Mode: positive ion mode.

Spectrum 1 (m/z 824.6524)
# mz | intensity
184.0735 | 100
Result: Lipid PC O-40:4 (C48H90NO7P, [M+H]+); chains and positions are not fixed.
Fragment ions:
  184.0735 C5H15NO4P+

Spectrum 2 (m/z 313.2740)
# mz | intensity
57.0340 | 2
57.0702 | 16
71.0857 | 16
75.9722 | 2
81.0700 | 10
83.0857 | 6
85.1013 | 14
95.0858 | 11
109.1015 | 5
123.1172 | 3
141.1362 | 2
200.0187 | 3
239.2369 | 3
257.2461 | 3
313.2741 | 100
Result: Ion formula C19H37O3+; adduct and structure open. Likely class: Glycerolipids. Possibly formed in the source.
Fragment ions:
  313.2741 C19H37O3+ (precursor)
  239.2369 C16H31O+ (loss of C3H6O2)
  123.1172 C9H15+
  109.1015 C8H13+
  95.0858 C7H11+
  85.1013 C6H13+
  83.0857 C6H11+
  81.0700 C6H9+
  71.0857 C5H11+
  57.0702 C4H9+
  57.0340 C3H5O+

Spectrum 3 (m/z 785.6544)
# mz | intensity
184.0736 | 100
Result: Lipid SM 40:2;O2 (C45H89N2O6P, [M+H]+); chains and positions are not fixed.
Fragment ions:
  184.0736 C5H15NO4P+

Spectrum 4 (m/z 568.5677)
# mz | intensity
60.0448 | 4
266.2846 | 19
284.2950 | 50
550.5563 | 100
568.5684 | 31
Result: [M+H]+ of Cer 36:0;O2, C36H73NO3; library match, given at the level the spectrum supports. Sum composition; the individual chains are not resolved. Compound class: ceramide. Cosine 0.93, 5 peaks.
Fragment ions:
  568.5684 C36H74NO3+ (precursor)
  550.5563 C36H72NO2+ (loss of H2O)
  284.2950 C18H38NO+
  266.2846 C18H36N+
  60.0448 C2H6NO+

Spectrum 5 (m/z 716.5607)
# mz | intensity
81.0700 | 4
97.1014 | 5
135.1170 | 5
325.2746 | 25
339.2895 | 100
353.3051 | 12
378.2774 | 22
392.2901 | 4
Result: Ion C40H79NO7P+, likely [M+H]+ of C40H78NO7P; structure open. Likely class: Glycerophospholipids.
Fragment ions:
  378.2774 C19H41NO4P+
  353.3051 C22H41O3+
  339.2895 C21H39O3+
  325.2746 C20H37O3+
  135.1170 C10H15+
  97.1014 C7H13+
  81.0700 C6H9+

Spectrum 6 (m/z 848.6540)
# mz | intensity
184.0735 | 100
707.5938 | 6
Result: Level 3: PC O-42:6 | C50H90NO7P | [M+H]+. Only the total of carbons and double bonds is known.
Fragment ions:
  707.5938 C40H84O7P+
  184.0735 C5H15NO4P+

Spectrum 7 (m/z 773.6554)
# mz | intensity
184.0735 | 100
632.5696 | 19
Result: sphingomyelin; SM 39:1;O2; C44H89N2O6P; [M+H]+. Only the total of carbons and double bonds is known.
Fragment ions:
  184.0735 C5H15NO4P+

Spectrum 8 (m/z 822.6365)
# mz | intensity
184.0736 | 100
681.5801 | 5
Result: Lipid: PC O-40:5 (C48H88NO7P, [M+H]+).
Fragment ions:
  184.0736 C5H15NO4P+

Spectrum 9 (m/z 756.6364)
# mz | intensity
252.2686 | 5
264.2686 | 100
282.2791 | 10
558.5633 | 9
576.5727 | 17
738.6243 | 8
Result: HexCer 18:1;O2/20:0, C44H85NO8, [M+H]+; hexosylceramide by its class-specific fragments. Double-bond positions are not determined.
Fragment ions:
  738.6243 C44H84NO7+ (loss of H2O)
  576.5727 C38H74NO2+
  558.5633 C38H72NO+
  282.2791 C18H36NO+
  264.2686 C18H34N+
  252.2686 C17H34N+

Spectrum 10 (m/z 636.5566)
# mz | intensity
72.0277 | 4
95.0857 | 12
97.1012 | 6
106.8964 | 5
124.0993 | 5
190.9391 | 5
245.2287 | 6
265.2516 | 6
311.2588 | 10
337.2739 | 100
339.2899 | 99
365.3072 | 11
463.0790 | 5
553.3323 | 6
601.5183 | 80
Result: Head-group and chain ions give diacylglycerol: DG 18:1_18:2, C39H70O5, [M+NH4]+.
Fragment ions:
  601.5183 C39H69O4+ (loss of H2O + NH3)
  365.3072 C23H41O3+
  339.2899 C21H39O3+
  337.2739 C21H37O3+
  311.2588 C19H35O3+
  97.1012 C7H13+
  95.0857 C7H11+

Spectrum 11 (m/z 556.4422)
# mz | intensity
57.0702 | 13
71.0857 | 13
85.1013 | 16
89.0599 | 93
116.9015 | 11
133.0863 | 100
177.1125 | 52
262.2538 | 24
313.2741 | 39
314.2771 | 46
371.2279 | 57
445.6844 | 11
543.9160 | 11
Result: Ion formula C28H62NO9+; adduct and structure open. Likely class: Organooxygen compounds.
Fragment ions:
  371.2279 C16H35O9+
  262.2538 C18H32N+
  177.1125 C8H17O4+
  133.0863 C6H13O3+
  89.0599 C4H9O2+
  85.1013 C6H13+
  71.0857 C5H11+
  57.0702 C4H9+

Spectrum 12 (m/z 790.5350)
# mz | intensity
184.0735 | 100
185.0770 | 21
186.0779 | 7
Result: Tentative composition C45H77NO8P+.
Fragment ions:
  184.0735 C5H15NO4P+

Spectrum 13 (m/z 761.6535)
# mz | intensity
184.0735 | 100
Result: sphingomyelin; SM 38:0;O2; C43H89N2O6P; [M+H]+.
Fragment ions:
  184.0735 C5H15NO4P+

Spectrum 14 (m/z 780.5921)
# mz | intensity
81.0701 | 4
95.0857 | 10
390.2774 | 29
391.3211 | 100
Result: Ion formula C45H83NO7P+; adduct and structure open. Likely class: Glycerophospholipids.
Fragment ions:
  391.3211 C25H43O3+
  390.2774 C20H41NO4P+
  95.0857 C7H11+
  81.0701 C6H9+

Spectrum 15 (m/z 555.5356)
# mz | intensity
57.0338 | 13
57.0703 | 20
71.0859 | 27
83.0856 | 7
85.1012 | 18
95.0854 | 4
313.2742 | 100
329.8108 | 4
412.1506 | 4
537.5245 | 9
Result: Ion formula C35H71O4+; adduct and structure open. Likely class: Glycerolipids.
Fragment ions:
  537.5245 C35H69O3+ (loss of H2O)
  313.2742 C19H37O3+
  95.0854 C7H11+
  85.1012 C6H13+
  83.0856 C6H11+
  71.0859 C5H11+
  57.0703 C4H9+
  57.0338 C3H5O+

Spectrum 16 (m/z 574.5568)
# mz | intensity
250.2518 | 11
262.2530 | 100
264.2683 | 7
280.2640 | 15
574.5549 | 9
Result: Ion C38H72NO2+, likely [M+H-H2O]+ of C38H73NO3; structure open. Likely class: Fatty Acyls.
Fragment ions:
  574.5549 C38H72NO2+ (precursor)
  280.2640 C18H34NO+
  264.2683 C18H34N+
  262.2530 C18H32N+

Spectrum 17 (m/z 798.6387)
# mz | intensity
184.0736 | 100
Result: Ion C46H89NO7P+, likely [M+H]+ of C46H88NO7P; structure open. Likely class: Glycerophospholipids.
Fragment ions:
  184.0736 C5H15NO4P+

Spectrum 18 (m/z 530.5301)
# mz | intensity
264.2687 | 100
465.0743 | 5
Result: Ion formula C36H68NO+; adduct and structure open.
Fragment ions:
  264.2687 C18H34N+

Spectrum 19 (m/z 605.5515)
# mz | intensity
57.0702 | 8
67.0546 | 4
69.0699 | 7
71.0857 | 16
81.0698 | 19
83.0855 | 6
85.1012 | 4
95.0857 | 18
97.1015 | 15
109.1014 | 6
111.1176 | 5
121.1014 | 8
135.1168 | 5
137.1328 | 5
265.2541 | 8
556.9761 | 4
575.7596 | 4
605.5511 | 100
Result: Ion C39H73O4+, likely [M+H-H2O]+ of C39H74O5; structure open. Likely class: Glycerolipids.
Fragment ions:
  605.5511 C39H73O4+ (precursor)
  265.2541 C18H33O+
  137.1328 C10H17+
  135.1168 C10H15+
  121.1014 C9H13+
  111.1176 C8H15+
  109.1014 C8H13+
  97.1015 C7H13+
  95.0857 C7H11+
  85.1012 C6H13+
  83.0855 C6H11+
  81.0698 C6H9+
  71.0857 C5H11+
  69.0699 C5H9+
  67.0546 C5H7+
  57.0702 C4H9+

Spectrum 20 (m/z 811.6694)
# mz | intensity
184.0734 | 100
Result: Ion C47H92N2O6P+, likely [M+H]+ of C47H91N2O6P; structure open. Likely class: Sphingolipids.
Fragment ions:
  184.0734 C5H15NO4P+

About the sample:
Sample origin: Homo sapiens
Mass spectrometer: Thermo Q Exactive Orbitrap
Preparation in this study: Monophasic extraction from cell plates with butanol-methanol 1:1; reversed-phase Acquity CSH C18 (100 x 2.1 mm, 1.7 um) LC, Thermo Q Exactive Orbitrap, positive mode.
This injection: extract: butanol-methanol 1:1; genotype: THEM6 knockout 2 (CRISPR); strain: 22Rv1; material: prostate cancer cells; condition: 22rv1_T6_KO2
Title: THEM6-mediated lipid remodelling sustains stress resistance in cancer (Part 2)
